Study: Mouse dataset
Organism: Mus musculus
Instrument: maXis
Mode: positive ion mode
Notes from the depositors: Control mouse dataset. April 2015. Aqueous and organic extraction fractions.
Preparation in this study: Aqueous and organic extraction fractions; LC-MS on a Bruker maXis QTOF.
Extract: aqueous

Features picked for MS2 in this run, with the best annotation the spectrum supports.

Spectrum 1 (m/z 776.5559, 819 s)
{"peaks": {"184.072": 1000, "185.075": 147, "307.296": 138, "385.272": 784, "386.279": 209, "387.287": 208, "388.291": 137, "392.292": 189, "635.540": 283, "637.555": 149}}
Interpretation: The ion is C45H79NO7P+. Class: Glycerophospholipids. Confidence 1.00.
Annotated peaks: m/z 637.555 C43H73O3+ | m/z 635.540 C43H71O3+ | m/z 387.287 C25H39O3+ | m/z 386.279 C21H41NO3P+

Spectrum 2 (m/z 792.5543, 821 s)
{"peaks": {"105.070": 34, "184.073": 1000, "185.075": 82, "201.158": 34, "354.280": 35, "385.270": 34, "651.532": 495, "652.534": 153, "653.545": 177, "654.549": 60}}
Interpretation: The ion is C45H79NO8P+. Class: Glycerophospholipids. Confidence 0.97.
Annotated peaks: m/z 653.545 C43H73O4+

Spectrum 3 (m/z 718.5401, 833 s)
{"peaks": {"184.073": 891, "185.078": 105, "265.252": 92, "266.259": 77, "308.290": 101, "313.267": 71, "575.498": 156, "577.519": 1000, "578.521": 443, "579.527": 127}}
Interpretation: The ion is C39H77NO8P+. Class: Glycerophospholipids. Confidence 0.99.
Annotated peaks: m/z 577.519 C37H69O4+ | m/z 265.252 C18H33O+

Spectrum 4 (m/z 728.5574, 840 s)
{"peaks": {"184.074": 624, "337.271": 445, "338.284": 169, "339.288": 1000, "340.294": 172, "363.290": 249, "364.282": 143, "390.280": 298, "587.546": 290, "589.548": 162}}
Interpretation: The ion is C41H79NO7P+. Confidence 0.99.
Annotated peaks: m/z 390.280 C27H36NO+ | m/z 364.282 C22H38NO3+ | m/z 363.290 C23H39O3+ | m/z 339.288 C21H39O3+ | m/z 338.284 C24H36N+ | m/z 337.271 C21H37O3+

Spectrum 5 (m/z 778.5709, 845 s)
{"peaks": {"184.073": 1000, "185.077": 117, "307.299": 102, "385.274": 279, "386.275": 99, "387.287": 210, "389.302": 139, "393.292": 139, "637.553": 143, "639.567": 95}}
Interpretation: The ion is C45H81NO7P+. Class: Glycerophospholipids. Confidence 0.94.
Annotated peaks: m/z 639.567 C43H75O3+ | m/z 637.553 C43H73O3+ | m/z 389.302 C25H41O3+ | m/z 387.287 C25H39O3+ | m/z 385.274 C25H37O3+ | m/z 307.299 C21H39O+

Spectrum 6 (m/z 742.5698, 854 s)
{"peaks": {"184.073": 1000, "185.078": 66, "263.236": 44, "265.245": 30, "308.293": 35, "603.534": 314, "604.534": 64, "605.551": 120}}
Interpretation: Level 3: PC O-34:3 | C42H80NO7P | [M+H]+.
Annotated peaks: m/z 605.551 C39H73O4+ | m/z 603.534 C39H71O4+ | m/z 263.236 C18H31O+

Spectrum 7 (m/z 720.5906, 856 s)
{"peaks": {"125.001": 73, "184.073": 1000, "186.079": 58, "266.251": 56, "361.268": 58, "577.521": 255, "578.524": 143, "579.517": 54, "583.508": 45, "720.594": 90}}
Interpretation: [M+H]+ of PC O-32:0, C40H82NO7P (rule-based lipid annotation).
Annotated peaks: m/z 720.594 C40H83NO7P+ precursor | m/z 583.508 C39H67O3+ | m/z 578.524 C33H73NO4P+ | m/z 577.521 C37H69O4+

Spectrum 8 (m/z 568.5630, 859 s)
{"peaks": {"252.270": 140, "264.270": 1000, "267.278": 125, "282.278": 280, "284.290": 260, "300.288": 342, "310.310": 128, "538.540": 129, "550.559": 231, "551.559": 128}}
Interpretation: The ion is C36H74NO3+. Confidence 0.98.
Annotated peaks: m/z 310.310 C20H40NO+ | m/z 300.288 C18H38NO2+ | m/z 282.278 C18H36NO+ | m/z 264.270 C18H34N+

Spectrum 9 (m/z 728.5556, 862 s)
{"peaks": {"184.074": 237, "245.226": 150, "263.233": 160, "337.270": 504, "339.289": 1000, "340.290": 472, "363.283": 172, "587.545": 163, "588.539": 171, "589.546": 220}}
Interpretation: The ion is C41H79NO7P+. Class: Glycerophospholipids. Confidence 0.99.
Annotated peaks: m/z 339.289 C21H39O3+ | m/z 245.226 C18H29+

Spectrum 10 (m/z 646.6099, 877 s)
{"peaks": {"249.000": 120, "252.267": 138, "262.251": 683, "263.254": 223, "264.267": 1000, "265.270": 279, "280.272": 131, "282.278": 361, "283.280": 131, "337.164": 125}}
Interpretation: [M+H]+ of Cer 42:3;O2, C42H79NO3 (rule-based lipid annotation).
Annotated peaks: m/z 282.278 C18H36NO+ | m/z 264.267 C18H34N+ | m/z 262.251 C18H32N+ | m/z 252.267 C17H34N+

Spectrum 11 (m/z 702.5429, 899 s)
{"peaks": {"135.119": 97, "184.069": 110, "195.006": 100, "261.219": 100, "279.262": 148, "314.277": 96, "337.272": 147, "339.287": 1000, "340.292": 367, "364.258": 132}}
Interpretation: The ion is C39H77NO7P+. Confidence 0.99.
Annotated peaks: m/z 364.258 C18H39NO4P+ | m/z 339.287 C21H39O3+ | m/z 337.272 C21H37O3+

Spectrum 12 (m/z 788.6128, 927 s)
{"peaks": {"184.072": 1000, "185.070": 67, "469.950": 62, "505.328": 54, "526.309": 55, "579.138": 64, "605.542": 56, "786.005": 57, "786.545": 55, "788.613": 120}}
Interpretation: Level 3: PC 36:1 | C44H86NO8P | [M+H]+. Only the total of carbons and double bonds is known.
Annotated peaks: m/z 788.613 C44H87NO8P+ precursor | m/z 505.328 C26H50O7P+

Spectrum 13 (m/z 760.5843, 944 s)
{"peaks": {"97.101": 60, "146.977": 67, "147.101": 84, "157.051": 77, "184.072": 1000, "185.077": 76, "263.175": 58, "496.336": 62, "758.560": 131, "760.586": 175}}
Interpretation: [M+H]+ of PC 34:1, C42H82NO8P. Confidence 0.97.
Annotated peaks: m/z 760.586 C42H83NO8P+ precursor | m/z 496.336 C24H51NO7P+ | m/z 263.175 C13H28O3P+ | m/z 147.101 C7H15O3+ | m/z 97.101 C7H13+

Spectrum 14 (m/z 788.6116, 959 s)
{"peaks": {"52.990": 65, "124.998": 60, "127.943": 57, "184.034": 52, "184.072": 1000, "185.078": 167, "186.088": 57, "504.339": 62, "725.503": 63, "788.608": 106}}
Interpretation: Level 3: PC 36:1 | C44H86NO8P | [M+H]+.
Annotated peaks: m/z 788.608 C44H87NO8P+ precursor | m/z 186.088 C5H17NO4P+

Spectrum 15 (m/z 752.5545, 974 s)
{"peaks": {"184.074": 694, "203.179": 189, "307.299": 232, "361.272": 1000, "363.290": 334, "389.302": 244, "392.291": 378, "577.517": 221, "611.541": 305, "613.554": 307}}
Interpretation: The ion is C43H79NO7P+. Confidence 0.99.
Annotated peaks: m/z 613.554 C41H73O3+ | m/z 611.541 C41H71O3+ | m/z 577.517 C37H69O4+ | m/z 392.291 C20H43NO4P+ | m/z 389.302 C25H41O3+ | m/z 363.290 C23H39O3+ | m/z 361.272 C23H37O3+ | m/z 307.299 C21H39O+ | m/z 203.179 C15H23+

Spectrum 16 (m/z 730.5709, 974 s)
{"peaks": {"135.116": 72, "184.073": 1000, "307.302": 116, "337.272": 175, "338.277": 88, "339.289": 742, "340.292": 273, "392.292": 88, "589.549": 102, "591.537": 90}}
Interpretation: The ion is C41H81NO7P+. Class: Glycerophospholipids. Confidence 1.00.
Annotated peaks: m/z 339.289 C21H39O3+ | m/z 337.272 C21H37O3+ | m/z 135.116 C10H15+

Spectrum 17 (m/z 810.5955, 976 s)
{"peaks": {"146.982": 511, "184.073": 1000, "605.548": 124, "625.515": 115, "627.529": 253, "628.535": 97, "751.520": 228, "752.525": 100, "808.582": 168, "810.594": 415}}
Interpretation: The ion is C44H86NNaO8P+. Confidence 0.95.
Annotated peaks: m/z 810.594 C44H86NNaO8P+ precursor | m/z 751.520 C41H77NaO8P+ | m/z 146.982 C2H5NaO4P+
